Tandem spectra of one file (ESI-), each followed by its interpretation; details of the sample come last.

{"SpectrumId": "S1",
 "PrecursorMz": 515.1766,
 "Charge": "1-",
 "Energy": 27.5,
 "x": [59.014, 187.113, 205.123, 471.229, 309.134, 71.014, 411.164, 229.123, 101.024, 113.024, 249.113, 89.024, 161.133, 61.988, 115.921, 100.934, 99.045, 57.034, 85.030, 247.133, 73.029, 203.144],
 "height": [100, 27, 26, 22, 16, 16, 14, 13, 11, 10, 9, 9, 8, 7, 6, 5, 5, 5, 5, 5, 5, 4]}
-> Likely formula C23H32O13 ([M-H]-, ion C23H31O13-). Confidence 0.93.
Peak assignments: 309.134: C16H21O6-; 249.113: C14H17O4-; 247.133: C15H19O3-; 205.123: C13H17O2-; 203.144: C14H19O-; 187.113: C13H15O-; 161.133: C12H17-; 113.024: C5H5O3-; 101.024: C4H5O3-; 99.045: C5H7O2-; 89.024: C3H5O3-; 85.030: C4H5O2-; 73.029: C3H5O2-; 71.014: C3H3O2-; 59.014: C2H3O2-; 57.034: C3H5O-

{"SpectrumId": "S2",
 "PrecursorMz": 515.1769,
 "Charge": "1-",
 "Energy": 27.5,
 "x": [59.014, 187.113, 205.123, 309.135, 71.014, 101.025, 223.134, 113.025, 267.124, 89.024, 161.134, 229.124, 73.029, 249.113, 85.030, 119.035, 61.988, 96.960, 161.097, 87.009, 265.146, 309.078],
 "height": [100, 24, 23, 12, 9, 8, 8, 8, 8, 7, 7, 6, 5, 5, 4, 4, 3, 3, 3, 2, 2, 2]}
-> Ion formula C23H31O13-; adduct and structure open. Confidence 1.00.
Peak assignments: 309.135: C16H21O6-; 267.124: C14H19O5-; 249.113: C14H17O4-; 229.124: C15H17O2-; 223.134: C13H19O3-; 205.123: C13H17O2-; 187.113: C13H15O-; 161.134: C12H17-; 113.025: C5H5O3-; 101.025: C4H5O3-; 89.024: C3H5O3-; 85.030: C4H5O2-; 73.029: C3H5O2-; 71.014: C3H3O2-; 59.014: C2H3O2-

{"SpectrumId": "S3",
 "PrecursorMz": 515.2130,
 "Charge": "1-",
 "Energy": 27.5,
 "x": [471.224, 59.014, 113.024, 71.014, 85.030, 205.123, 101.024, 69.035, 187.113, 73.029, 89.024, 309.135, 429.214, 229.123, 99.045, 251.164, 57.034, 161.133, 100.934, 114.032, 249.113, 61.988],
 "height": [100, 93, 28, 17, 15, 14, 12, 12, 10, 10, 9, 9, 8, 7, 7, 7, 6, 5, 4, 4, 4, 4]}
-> Ion formula C24H35O12-; adduct and structure open. Confidence 0.97.
Peak assignments: 471.224: C23H35O10- loss of CO2; 429.214: C21H33O9- loss of C3H2O3; 309.135: C16H21O6-; 249.113: C14H17O4-; 229.123: C15H17O2-; 205.123: C13H17O2-; 187.113: C13H15O-; 161.133: C12H17-; 113.024: C5H5O3-; 101.024: C4H5O3-; 99.045: C5H7O2-; 89.024: C3H5O3-; 85.030: C4H5O2-; 73.029: C3H5O2-; 71.014: C3H3O2-; 69.035: C4H5O-; 59.014: C2H3O2-; 57.034: C3H5O-

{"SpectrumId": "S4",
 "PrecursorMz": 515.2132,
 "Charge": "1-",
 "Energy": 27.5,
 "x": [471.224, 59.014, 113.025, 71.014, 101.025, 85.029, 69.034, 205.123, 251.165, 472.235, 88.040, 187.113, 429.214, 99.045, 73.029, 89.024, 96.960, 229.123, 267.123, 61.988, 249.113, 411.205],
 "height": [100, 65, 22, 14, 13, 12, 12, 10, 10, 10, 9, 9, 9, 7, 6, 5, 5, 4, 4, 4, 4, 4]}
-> Ion formula C24H35O12-; adduct and structure open. Confidence 0.97.
Peak assignments: 471.224: C23H35O10- loss of CO2; 429.214: C21H33O9- loss of C3H2O3; 251.165: C15H23O3-; 229.123: C15H17O2-; 205.123: C13H17O2-; 187.113: C13H15O-; 113.025: C5H5O3-; 101.025: C4H5O3-; 99.045: C5H7O2-; 89.024: C3H5O3-; 85.029: C4H5O2-; 73.029: C3H5O2-; 71.014: C3H3O2-; 69.034: C4H5O-; 59.014: C2H3O2-

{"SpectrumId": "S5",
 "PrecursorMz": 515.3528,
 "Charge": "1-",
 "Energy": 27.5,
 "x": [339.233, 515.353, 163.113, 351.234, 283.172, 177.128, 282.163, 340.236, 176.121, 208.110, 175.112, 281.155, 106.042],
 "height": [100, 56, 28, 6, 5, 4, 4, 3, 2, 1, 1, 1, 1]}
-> Likely formula C35H48O3 ([M-H]-, ion C35H47O3-). Likely class: Benzene and substituted derivatives. Confidence 1.00.
Peak assignments: 515.353: C35H47O3- precursor; 351.234: C24H31O2- loss of C11H16O; 339.233: C23H31O2- loss of C12H16O; 283.172: C19H23O2-; 177.128: C12H17O-; 163.113: C11H15O-

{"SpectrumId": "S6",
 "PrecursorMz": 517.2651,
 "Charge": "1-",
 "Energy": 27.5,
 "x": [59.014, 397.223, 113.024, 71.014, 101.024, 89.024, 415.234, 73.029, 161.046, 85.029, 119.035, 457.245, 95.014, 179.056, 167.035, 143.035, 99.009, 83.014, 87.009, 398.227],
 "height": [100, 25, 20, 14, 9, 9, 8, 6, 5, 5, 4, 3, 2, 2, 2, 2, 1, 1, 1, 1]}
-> Ion formula C25H41O11-; adduct and structure open. Confidence 0.96.
Peak assignments: 415.234: C21H35O8- loss of C4H6O3; 397.223: C21H33O7- loss of C4H8O4; 161.046: C6H9O5-; 113.024: C5H5O3-; 101.024: C4H5O3-; 89.024: C3H5O3-; 85.029: C4H5O2-; 73.029: C3H5O2-; 71.014: C3H3O2-; 59.014: C2H3O2-

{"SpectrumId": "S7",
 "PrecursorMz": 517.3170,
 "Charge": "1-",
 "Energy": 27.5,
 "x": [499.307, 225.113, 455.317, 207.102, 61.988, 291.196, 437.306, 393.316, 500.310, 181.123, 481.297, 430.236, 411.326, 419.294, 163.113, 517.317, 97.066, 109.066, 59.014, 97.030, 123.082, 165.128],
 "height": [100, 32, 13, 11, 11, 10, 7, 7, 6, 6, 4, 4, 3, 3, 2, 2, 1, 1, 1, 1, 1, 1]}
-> Ion formula C30H45O7-; adduct and structure open. Confidence 0.99.
Peak assignments: 517.317: C30H45O7- precursor; 499.307: C30H43O6- loss of H2O; 481.297: C30H41O5- loss of 2 H2O; 455.317: C29H43O4- loss of CH2O3; 437.306: C29H41O3- loss of CH4O4; 393.316: C28H41O- loss of C2H4O6; 291.196: C18H27O3-; 225.113: C12H17O4-; 207.102: C12H15O3-; 181.123: C11H17O2-

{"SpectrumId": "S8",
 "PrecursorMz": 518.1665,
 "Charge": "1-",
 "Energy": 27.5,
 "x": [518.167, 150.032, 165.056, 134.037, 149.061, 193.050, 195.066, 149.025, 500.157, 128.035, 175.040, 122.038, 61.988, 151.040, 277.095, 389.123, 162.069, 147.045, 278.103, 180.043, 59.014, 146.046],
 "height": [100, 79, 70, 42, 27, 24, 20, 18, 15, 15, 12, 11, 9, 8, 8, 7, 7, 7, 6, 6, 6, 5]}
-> Ion formula C25H28NO11-; adduct and structure open. Confidence 1.00.
Peak assignments: 518.167: C25H28NO11- precursor; 500.157: C25H26NO10- loss of H2O; 278.103: C14H16NO5-; 195.066: C10H11O4-; 193.050: C10H9O4-; 175.040: C10H7O3-; 165.056: C9H9O3-; 151.040: C8H7O3-; 150.032: C8H6O3-•; 149.061: C9H9O2-; 149.025: C8H5O3-; 147.045: C9H7O2-; 146.046: C5H8NO4-; 134.037: C8H6O2-•; 128.035: C5H6NO3-; 122.038: C7H6O2-•; 59.014: C2H3O2-

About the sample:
Study organism: Rostellularia procumbens
Mass spectrometer: Q Exactive
Study: Reference metabolome of Rostellularia procumbens, several tissues, redundant spectra removed
